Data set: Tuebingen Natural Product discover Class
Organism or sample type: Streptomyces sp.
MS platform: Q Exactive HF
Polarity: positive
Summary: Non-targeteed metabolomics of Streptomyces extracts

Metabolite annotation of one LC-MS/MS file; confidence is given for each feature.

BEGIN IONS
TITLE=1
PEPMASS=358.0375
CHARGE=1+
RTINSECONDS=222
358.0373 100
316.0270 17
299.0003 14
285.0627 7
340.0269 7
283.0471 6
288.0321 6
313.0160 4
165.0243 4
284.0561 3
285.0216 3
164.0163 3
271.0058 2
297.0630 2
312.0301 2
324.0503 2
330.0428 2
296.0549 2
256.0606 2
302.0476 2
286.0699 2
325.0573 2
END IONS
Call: Ion C17H12NO6S+; neutral C17H11NO6S, RDBE 13; structure open.
Fragment ions: 164.0163 = C8H6NOS+; 165.0243 = C8H7NOS+•; 256.0606 = C14H10NO4+; 283.0471 = C15H9NO5+•; 284.0561 = C15H10NO5+ (C2H2OS lost); 285.0216 = C15H9O4S+ (C2H3NO2 lost); 285.0627 = C15H11NO5+•; 288.0321 = C14H10NO4S+ (C3H2O2 lost); 296.0549 = C16H10NO5+ (CH2OS lost); 297.0630 = C16H11NO5+•; 302.0476 = C15H12NO4S+ (C2O2 lost); 313.0160 = C16H9O5S+ (CH3NO lost); 316.0270 = C15H10NO5S+ (C2H2O lost); 324.0503 = C17H10NO6+ (H2S lost); 330.0428 = C16H12NO5S+ (CO lost); 340.0269 = C17H10NO5S+ (H2O lost); 358.0373 = precursor

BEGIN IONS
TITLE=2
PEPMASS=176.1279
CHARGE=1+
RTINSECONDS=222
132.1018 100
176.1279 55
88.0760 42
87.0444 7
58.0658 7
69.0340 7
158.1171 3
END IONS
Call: Ion formula C8H18NO3+; adduct and structure open. Possibly formed in the source. Estimated probability 1.00.
Fragment ions: 58.0658 = C3H8N+; 69.0340 = C4H5O+; 87.0444 = C4H7O2+ (C4H11NO lost); 88.0760 = C4H10NO+ (C4H8O2 lost); 132.1018 = C6H14NO2+ (C2H4O lost); 176.1279 = precursor

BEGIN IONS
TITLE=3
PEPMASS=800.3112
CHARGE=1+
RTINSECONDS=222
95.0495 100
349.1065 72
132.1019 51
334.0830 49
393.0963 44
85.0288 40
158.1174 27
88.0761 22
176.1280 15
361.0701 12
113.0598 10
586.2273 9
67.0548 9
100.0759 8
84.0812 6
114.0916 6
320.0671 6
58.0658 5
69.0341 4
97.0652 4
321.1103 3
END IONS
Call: Ion C40H50NO16+, likely [M+H]+ of C40H49NO16; structure open. Likely class: Anthracyclines. Estimated probability 0.99.
Fragment ions: 58.0658 = C3H8N+; 67.0548 = C5H7+; 69.0341 = C4H5O+; 84.0812 = C5H10N+; 85.0288 = C4H5O2+; 88.0761 = C4H10NO+; 95.0495 = C6H7O+; 97.0652 = C6H9O+; 100.0759 = C5H10NO+; 113.0598 = C6H9O2+; 114.0916 = C6H12NO+; 132.1019 = C6H14NO2+; 158.1174 = C8H16NO2+; 176.1280 = C8H18NO3+; 334.0830 = C20H14O5+•; 349.1065 = C21H17O5+; 361.0701 = C21H13O6+; 393.0963 = C22H17O7+; 586.2273 = C30H36NO11+

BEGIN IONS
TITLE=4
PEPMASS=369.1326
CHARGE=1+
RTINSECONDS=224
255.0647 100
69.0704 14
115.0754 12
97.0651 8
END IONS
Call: Ion C21H21O6+, likely [M+H]+ of C21H20O6; structure open. Likely class: Isoflavonoids. Estimated probability 0.98.
Fragment ions: 69.0704 = C5H9+; 97.0651 = C6H9O+; 115.0754 = C6H11O2+; 255.0647 = C15H11O4+
Structure candidates for C21H20O6 [M+H]+, most likely first: 0.38 6-[3-(4-hydroxyphenyl)-4-oxochromen-7-yl]oxyhexanoic acid, O=C(O)CCCCCOc1ccc2c(=O)c(-c3ccc(O)cc3)coc2c1; 0.62 not listed

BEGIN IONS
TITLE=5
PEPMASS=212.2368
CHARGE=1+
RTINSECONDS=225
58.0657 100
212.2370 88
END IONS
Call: Ion formula C14H30N+; adduct and structure open. Estimated probability 1.00.
Fragment ions: 58.0657 = C3H8N+; 212.2370 = precursor

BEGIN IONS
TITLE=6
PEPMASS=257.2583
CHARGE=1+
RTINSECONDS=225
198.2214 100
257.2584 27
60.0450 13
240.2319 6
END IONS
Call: Ion C15H33N2O+, likely [M+H]+ of C15H32N2O; structure open. Estimated probability 0.94.
Fragment ions: 60.0450 = C2H6NO+; 198.2214 = C13H28N+ (C2H5NO lost); 240.2319 = C15H30NO+ (NH3 lost); 257.2584 = precursor

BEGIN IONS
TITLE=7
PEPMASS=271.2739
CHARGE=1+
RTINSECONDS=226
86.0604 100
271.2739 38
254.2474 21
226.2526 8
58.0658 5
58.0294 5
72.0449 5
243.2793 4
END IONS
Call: Ion formula C16H35N2O+; adduct and structure open. Estimated probability 0.99.
Fragment ions: 58.0294 = C2H4NO+; 58.0658 = C3H8N+; 72.0449 = C3H6NO+; 86.0604 = C4H8NO+; 226.2526 = C15H32N+ (CH3NO lost); 243.2793 = C15H35N2+ (CO lost); 254.2474 = C16H32NO+ (NH3 lost); 271.2739 = precursor

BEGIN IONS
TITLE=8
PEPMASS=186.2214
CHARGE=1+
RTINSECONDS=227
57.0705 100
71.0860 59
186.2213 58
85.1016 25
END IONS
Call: Ion formula C12H28N+; adduct and structure open. Likely class: Organonitrogen compounds. Estimated probability 1.00.
Fragment ions: 57.0705 = C4H9+; 71.0860 = C5H11+; 85.1016 = C6H13+; 186.2213 = precursor

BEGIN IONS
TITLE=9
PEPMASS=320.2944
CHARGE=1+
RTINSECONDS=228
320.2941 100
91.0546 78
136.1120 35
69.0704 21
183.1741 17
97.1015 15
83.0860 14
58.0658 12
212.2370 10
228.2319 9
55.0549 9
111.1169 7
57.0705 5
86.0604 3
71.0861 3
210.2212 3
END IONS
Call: Ion formula C21H38NO+; adduct and structure open. Likely class: Benzene and substituted derivatives. Estimated probability 1.00.
Fragment ions: 55.0549 = C4H7+; 57.0705 = C4H9+; 58.0658 = C3H8N+; 69.0704 = C5H9+; 83.0860 = C6H11+; 86.0604 = C4H8NO+; 91.0546 = C7H7+; 97.1015 = C7H13+; 111.1169 = C8H15+; 136.1120 = C9H14N+; 183.1741 = C12H23O+; 212.2370 = C14H30N+; 228.2319 = C14H30NO+ (C7H8 lost); 320.2941 = precursor

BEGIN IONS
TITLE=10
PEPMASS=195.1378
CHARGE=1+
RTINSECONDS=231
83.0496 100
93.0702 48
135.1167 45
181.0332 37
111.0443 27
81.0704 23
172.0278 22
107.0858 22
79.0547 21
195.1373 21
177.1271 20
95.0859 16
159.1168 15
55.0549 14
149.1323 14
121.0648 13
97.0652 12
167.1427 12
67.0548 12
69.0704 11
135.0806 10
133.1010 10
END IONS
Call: Ion formula C12H19O2+; adduct and structure open. Estimated probability 1.00.
Fragment ions: 55.0549 = C4H7+; 67.0548 = C5H7+; 69.0704 = C5H9+; 79.0547 = C6H7+; 81.0704 = C6H9+; 83.0496 = C5H7O+; 93.0702 = C7H9+; 95.0859 = C7H11+; 97.0652 = C6H9O+ (C6H10O lost); 107.0858 = C8H11+ (C4H8O2 lost); 111.0443 = C6H7O2+ (C6H12 lost); 121.0648 = C8H9O+ (C4H10O lost); 133.1010 = C10H13+ (C2H6O2 lost); 135.0806 = C9H11O+ (C3H8O lost); 135.1167 = C10H15+ (C2H4O2 lost); 149.1323 = C11H17+ (CH2O2 lost); 159.1168 = C12H15+ (2 H2O lost); 167.1427 = C11H19O+ (CO lost); 177.1271 = C12H17O+ (H2O lost); 195.1373 = precursor

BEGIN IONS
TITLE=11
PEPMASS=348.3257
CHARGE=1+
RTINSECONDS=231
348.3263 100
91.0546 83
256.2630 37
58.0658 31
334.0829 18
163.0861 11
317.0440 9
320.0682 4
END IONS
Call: Ion C23H42NO+, likely [M]+ of C23H42NO; structure open. Likely class: Benzene and substituted derivatives. Estimated probability 0.91.
Fragment ions: 58.0658 = C3H8N+; 91.0546 = C7H7+; 256.2630 = C16H34NO+ (C7H8 lost); 348.3263 = precursor
Structure candidates for C23H42NO [M]+, most likely first: 0.18 C[N+](C)(CCCCCCCCCCCCCCO)Cc1ccccc1 (in silico); 0.82 not listed

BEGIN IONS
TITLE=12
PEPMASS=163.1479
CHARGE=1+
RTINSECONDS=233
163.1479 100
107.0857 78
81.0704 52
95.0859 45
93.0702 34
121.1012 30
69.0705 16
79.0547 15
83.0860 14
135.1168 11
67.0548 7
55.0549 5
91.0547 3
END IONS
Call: Ion formula C12H19+; adduct and structure open. Estimated probability 1.00.
Fragment ions: 55.0549 = C4H7+; 67.0548 = C5H7+ (C7H12 lost); 69.0705 = C5H9+ (C7H10 lost); 79.0547 = C6H7+ (C6H12 lost); 81.0704 = C6H9+ (C6H10 lost); 83.0860 = C6H11+ (C6H8 lost); 93.0702 = C7H9+ (C5H10 lost); 95.0859 = C7H11+ (C5H8 lost); 107.0857 = C8H11+ (C4H8 lost); 121.1012 = C9H13+ (C3H6 lost); 135.1168 = C10H15+ (C2H4 lost); 163.1479 = precursor

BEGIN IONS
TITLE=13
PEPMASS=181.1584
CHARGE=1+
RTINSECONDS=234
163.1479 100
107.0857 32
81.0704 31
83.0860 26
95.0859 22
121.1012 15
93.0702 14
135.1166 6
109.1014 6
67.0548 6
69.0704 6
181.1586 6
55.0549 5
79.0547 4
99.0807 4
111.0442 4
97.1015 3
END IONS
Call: Ion formula C12H21O+; adduct and structure open. Estimated probability 1.00.
Fragment ions: 55.0549 = C4H7+; 67.0548 = C5H7+; 69.0704 = C5H9+; 79.0547 = C6H7+; 81.0704 = C6H9+; 83.0860 = C6H11+ (C6H10O lost); 93.0702 = C7H9+ (C5H12O lost); 95.0859 = C7H11+ (C5H10O lost); 99.0807 = C6H11O+ (C6H10 lost); 107.0857 = C8H11+ (C4H10O lost); 109.1014 = C8H13+ (C4H8O lost); 121.1012 = C9H13+ (C3H8O lost); 135.1166 = C10H15+ (C2H6O lost); 163.1479 = C12H19+ (H2O lost); 181.1586 = precursor

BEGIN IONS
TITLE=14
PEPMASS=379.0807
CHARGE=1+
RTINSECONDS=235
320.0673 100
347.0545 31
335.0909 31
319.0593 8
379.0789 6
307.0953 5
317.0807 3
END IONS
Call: Ion formula C21H15O7+; adduct and structure open. Estimated probability 0.99.
Fragment ions: 320.0673 = C19H12O5+•; 335.0909 = C20H15O5+ (CO2 lost); 347.0545 = C20H11O6+ (CH4O lost); 379.0789 = precursor

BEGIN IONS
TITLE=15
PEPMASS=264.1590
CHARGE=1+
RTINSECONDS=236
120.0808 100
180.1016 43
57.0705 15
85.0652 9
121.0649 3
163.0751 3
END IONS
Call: Ion C15H22NO3+, likely [M+H]+ of C15H21NO3; structure open. Likely class: Carboxylic acids and derivatives. Estimated probability 0.99.
Fragment ions: 57.0705 = C4H9+; 85.0652 = C5H9O+; 120.0808 = C8H10N+; 180.1016 = C10H14NO2+ (C5H8O lost)

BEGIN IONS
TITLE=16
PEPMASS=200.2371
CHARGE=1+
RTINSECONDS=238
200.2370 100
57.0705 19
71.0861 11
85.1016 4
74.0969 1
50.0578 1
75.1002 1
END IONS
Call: Ion formula C13H30N+; adduct and structure open. Likely class: Organonitrogen compounds. Estimated probability 1.00.
Fragment ions: 57.0705 = C4H9+; 71.0861 = C5H11+; 74.0969 = C4H12N+; 85.1016 = C6H13+; 200.2370 = precursor

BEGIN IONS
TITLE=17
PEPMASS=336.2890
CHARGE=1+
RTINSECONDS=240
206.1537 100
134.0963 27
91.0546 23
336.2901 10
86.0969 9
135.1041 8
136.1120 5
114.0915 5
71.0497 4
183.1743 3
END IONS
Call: Ion formula C21H38NO2+; adduct and structure open. Likely class: Benzene and substituted derivatives. Estimated probability 0.99.
Fragment ions: 71.0497 = C4H7O+; 86.0969 = C5H12N+; 91.0546 = C7H7+; 114.0915 = C6H12NO+; 134.0963 = C9H12N+; 136.1120 = C9H14N+; 206.1537 = C13H20NO+; 336.2901 = precursor

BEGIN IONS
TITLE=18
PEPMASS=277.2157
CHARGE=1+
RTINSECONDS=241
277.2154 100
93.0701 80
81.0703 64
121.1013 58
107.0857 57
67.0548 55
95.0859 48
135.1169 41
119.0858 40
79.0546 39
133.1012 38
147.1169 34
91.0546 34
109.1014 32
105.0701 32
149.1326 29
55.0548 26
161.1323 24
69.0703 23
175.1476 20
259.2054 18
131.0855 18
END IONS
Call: Ion formula C18H29O2+; adduct and structure open. Estimated probability 1.00.
Fragment ions: 55.0548 = C4H7+; 67.0548 = C5H7+; 69.0703 = C5H9+; 79.0546 = C6H7+; 81.0703 = C6H9+; 91.0546 = C7H7+; 93.0701 = C7H9+; 95.0859 = C7H11+; 105.0701 = C8H9+; 107.0857 = C8H11+; 109.1014 = C8H13+; 119.0858 = C9H11+; 121.1013 = C9H13+; 131.0855 = C10H11+; 133.1012 = C10H13+; 135.1169 = C10H15+; 147.1169 = C11H15+; 149.1326 = C11H17+; 161.1323 = C12H17+; 175.1476 = C13H19+; 259.2054 = C18H27O+ (H2O lost); 277.2154 = precursor

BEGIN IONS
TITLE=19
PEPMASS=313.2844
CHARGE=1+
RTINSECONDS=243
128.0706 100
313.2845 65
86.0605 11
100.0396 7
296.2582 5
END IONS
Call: Ion formula C18H37N2O2+; adduct and structure open. Estimated probability 0.98.
Fragment ions: 86.0605 = C4H8NO+; 100.0396 = C4H6NO2+; 128.0706 = C6H10NO2+; 296.2582 = C18H34NO2+ (NH3 lost); 313.2845 = precursor

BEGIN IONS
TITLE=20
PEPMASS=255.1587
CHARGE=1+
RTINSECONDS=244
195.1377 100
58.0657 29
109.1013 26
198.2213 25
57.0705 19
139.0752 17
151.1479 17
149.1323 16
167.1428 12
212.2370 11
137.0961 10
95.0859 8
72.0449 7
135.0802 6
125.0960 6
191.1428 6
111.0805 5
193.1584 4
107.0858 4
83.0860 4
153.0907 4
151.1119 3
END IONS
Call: Ion C14H23O4+, likely [M+H]+ of C14H22O4; structure open. Estimated probability 0.89.
Fragment ions: 57.0705 = C4H9+; 95.0859 = C7H11+; 107.0858 = C8H11+; 109.1013 = C8H13+; 111.0805 = C7H11O+; 125.0960 = C8H13O+; 135.0802 = C9H11O+; 137.0961 = C9H13O+; 139.0752 = C8H11O2+; 149.1323 = C11H17+; 151.1479 = C11H19+; 167.1428 = C11H19O+ (C3H4O3 lost); 191.1428 = C13H19O+ (CH2O2 + H2O lost); 193.1584 = C13H21O+ (CH2O3 lost); 195.1377 = C12H19O2+ (C2H4O2 lost)

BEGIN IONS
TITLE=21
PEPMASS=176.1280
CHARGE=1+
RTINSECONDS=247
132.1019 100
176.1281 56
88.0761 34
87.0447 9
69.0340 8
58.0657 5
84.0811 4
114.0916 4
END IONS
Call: Ion formula C8H18NO3+; adduct and structure open. Estimated probability 1.00.
Fragment ions: 58.0657 = C3H8N+; 69.0340 = C4H5O+; 87.0447 = C4H7O2+ (C4H11NO lost); 88.0761 = C4H10NO+ (C4H8O2 lost); 132.1019 = C6H14NO2+ (C2H4O lost); 176.1281 = precursor

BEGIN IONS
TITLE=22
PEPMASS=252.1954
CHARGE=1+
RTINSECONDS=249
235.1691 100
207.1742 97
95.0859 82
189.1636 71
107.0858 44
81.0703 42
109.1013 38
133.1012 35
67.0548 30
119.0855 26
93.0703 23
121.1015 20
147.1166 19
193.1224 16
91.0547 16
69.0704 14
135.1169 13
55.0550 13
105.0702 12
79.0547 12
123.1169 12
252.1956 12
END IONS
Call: Ion formula C15H26NO2+; adduct and structure open. Estimated probability 1.00.
Fragment ions: 55.0550 = C4H7+; 67.0548 = C5H7+; 69.0704 = C5H9+; 79.0547 = C6H7+; 81.0703 = C6H9+; 91.0547 = C7H7+; 93.0703 = C7H9+; 95.0859 = C7H11+; 105.0702 = C8H9+; 107.0858 = C8H11+; 109.1013 = C8H13+; 119.0855 = C9H11+; 121.1015 = C9H13+; 123.1169 = C9H15+; 133.1012 = C10H13+; 135.1169 = C10H15+; 147.1166 = C11H15+; 189.1636 = C14H21+ (CH5NO2 lost); 193.1224 = C12H17O2+ (C3H9N lost); 207.1742 = C14H23O+ (CH3NO lost); 235.1691 = C15H23O2+ (NH3 lost); 252.1956 = precursor

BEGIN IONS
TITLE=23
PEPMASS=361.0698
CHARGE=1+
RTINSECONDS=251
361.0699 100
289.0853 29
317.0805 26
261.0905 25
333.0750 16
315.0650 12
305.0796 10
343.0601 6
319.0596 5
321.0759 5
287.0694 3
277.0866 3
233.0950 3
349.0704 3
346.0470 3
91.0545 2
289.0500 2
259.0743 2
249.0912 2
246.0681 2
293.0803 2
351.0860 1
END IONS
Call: Ion formula C21H13O6+; adduct and structure open. Possibly formed in the source. Estimated probability 0.98.
Fragment ions: 261.0905 = C18H13O2+ (C3O4 lost); 277.0866 = C18H13O3+ (C3O3 lost); 289.0853 = C19H13O3+ (C2O3 lost); 315.0650 = C20H11O4+ (CH2O2 lost); 317.0805 = C20H13O4+ (CO2 lost); 319.0596 = C19H11O5+ (C2H2O lost); 343.0601 = C21H11O5+ (H2O lost); 361.0699 = precursor

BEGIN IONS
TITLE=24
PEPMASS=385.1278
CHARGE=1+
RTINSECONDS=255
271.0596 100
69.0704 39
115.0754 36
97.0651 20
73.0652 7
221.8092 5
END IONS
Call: Ion C21H21O7+, likely [M+H]+ of C21H20O7; structure open. Estimated probability 0.99.
Fragment ions: 69.0704 = C5H9+; 73.0652 = C4H9O+; 97.0651 = C6H9O+; 115.0754 = C6H11O2+; 271.0596 = C15H11O5+

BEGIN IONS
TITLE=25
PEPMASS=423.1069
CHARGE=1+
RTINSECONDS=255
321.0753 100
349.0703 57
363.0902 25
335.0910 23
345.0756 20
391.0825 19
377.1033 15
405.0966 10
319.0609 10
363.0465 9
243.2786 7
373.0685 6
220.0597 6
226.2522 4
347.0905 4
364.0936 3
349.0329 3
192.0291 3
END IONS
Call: Ion C23H19O8+, likely [M+H]+ of C23H18O8; structure open. Estimated probability 0.75.
Fragment ions: 319.0609 = C19H11O5+; 321.0753 = C19H13O5+; 335.0910 = C20H15O5+ (C3H4O3 lost); 345.0756 = C21H13O5+ (C2H6O3 lost); 349.0703 = C20H13O6+ (C3H6O2 lost); 377.1033 = C22H17O6+ (CH2O2 lost); 391.0825 = C22H15O7+ (CH4O lost); 405.0966 = C23H17O7+ (H2O lost)
